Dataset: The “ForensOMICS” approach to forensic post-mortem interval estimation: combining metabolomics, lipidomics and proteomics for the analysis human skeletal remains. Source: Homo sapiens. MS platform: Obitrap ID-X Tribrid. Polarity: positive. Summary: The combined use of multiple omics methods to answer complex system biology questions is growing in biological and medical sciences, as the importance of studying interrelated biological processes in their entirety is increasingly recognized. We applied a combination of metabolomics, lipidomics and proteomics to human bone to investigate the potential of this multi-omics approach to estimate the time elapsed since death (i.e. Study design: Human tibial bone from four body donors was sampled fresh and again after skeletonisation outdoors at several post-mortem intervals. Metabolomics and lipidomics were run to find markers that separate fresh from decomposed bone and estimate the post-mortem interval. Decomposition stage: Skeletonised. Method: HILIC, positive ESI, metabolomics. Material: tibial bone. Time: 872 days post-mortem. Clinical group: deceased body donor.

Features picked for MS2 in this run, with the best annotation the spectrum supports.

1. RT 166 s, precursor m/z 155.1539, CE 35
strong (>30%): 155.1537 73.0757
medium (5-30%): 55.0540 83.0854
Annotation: Peaks explained: 83.0854 C6H11+, 73.0757 C3H9N2+, 55.0540 C4H7+. The ion is C9H19N2+. Likely class: Organonitrogen compounds.

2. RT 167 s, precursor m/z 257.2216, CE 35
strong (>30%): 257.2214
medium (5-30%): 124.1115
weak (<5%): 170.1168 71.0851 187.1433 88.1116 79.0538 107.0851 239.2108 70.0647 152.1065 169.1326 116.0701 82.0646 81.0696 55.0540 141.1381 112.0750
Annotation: Assigned ions: 187.1433 C9H19N2O2+, 170.1168 C9H16NO2+, 124.1115 C8H14N+, 71.0851 C5H11+. The ion is C14H29N2O2+.

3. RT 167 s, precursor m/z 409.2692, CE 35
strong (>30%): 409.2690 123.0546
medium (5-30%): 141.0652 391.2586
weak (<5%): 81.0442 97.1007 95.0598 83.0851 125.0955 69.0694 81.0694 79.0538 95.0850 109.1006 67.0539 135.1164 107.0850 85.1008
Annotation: Fragments: 141.0652 C6H9N2O2+, 123.0546 C6H7N2O+. Tentative composition C22H37N2O5+.

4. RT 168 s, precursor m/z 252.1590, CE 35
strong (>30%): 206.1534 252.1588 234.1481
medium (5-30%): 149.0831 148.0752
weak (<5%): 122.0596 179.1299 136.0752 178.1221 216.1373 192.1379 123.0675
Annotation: Assigned ions: 234.1481 C14H20NO2+, 206.1534 C13H20NO+. C14H22NO3+; most likely C14H21NO3 as [M+H]+. No structure assigned.

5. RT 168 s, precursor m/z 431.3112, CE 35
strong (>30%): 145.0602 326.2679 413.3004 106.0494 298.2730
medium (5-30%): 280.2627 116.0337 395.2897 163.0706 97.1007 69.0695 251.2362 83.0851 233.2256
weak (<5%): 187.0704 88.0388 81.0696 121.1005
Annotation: Fragment formulas: 413.3004 C22H41N2O5+, 326.2679 C19H36NO3+, 145.0602 C5H9N2O3+. C22H43N2O6+; most likely C22H42N2O6 as [M+H]+. No structure assigned. Likely class: Carboxylic acids and derivatives.
Structure candidates for C22H42N2O6 [M+H]+, most likely first: N-3-hydroxy-13-methyl-hexadecanoyl glycyl-serine, CC(C)CCCCCCCCCCCC(O)CC(=O)NCC(=O)NC(CO)C(=O)O: 30%; CCCCCCCCCCCCCCC(O)CC(=O)NCC(=O)NC(CO)C(=O)O (in silico): 3%; CCCC(C)CCCCCCCCCC(O)CC(=O)NCC(=O)NC(CO)C(=O)O: 3%; something else: 64%

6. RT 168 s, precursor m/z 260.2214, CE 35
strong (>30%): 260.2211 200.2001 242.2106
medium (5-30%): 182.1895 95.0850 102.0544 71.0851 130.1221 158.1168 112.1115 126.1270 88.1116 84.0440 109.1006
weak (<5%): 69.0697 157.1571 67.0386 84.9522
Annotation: Main product ions: 242.2106 C14H28NO2+, 200.2001 C12H26NO+, 182.1895 C12H24N+, 95.0850 C7H11+. C14H30NO3+; most likely C14H29NO3 as [M+H]+. No structure assigned.

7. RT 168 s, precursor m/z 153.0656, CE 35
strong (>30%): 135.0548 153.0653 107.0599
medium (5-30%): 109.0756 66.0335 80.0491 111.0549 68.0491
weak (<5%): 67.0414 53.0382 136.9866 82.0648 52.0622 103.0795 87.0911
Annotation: Main product ions: 135.0548 C7H7N2O+, 107.0599 C6H7N2+. C7H9N2O2+; most likely C7H8N2O2 as [M+H]+. No structure assigned. Likely class: Azoles.
Structure candidates for C7H8N2O2 [M+H]+, most likely first: 3-(1-methylimidazol-4-yl)prop-2-enoic acid, Cn1cnc(C=CC(=O)O)c1: 12%; 3-(2-methyl-1H-imidazol-5-yl)prop-2-enoic acid, Cc1ncc(C=CC(=O)O)[nH]1: 5%; something else: 83%

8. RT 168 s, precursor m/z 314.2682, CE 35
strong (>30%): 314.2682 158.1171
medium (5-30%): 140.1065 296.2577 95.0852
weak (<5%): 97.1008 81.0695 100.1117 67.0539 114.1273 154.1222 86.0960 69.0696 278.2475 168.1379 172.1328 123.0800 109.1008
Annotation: Assigned ions: 296.2577 C18H34NO2+, 158.1171 C8H16NO2+, 140.1065 C8H14NO+, 97.1008 C7H13+, 95.0852 C7H11+, 81.0695 C6H9+. The ion is C18H36NO3+.

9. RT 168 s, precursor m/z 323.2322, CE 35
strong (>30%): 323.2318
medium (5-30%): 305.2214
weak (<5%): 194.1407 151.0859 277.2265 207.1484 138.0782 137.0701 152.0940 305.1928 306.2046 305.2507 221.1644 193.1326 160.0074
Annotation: The ion is C18H31N2O3+.

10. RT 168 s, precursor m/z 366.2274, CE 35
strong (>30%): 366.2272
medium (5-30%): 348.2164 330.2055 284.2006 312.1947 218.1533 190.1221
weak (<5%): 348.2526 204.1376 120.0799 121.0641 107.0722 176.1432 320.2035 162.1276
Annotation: Tentative composition C20H32NO5+.

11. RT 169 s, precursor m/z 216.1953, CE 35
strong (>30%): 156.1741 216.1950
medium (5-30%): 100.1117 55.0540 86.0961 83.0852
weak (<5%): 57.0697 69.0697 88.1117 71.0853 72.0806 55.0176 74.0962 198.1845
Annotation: Fragments: 156.1741 C10H22N+, 100.1117 C6H14N+, 55.0540 C4H7+. The ion is C12H26NO2+. Likely class: Carboxylic acids and derivatives.

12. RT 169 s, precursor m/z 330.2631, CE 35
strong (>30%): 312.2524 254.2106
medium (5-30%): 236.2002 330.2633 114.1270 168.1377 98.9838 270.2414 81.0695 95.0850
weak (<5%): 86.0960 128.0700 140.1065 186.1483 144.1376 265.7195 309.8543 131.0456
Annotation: Fragments: 312.2524 C18H34NO3+, 270.2414 C16H32NO2+, 254.2106 C15H28NO2+, 236.2002 C15H26NO+, 168.1377 C10H18NO+, 114.1270 C7H16N+. C18H36NO4+; most likely C18H35NO4 as [M+H]+. No structure assigned.
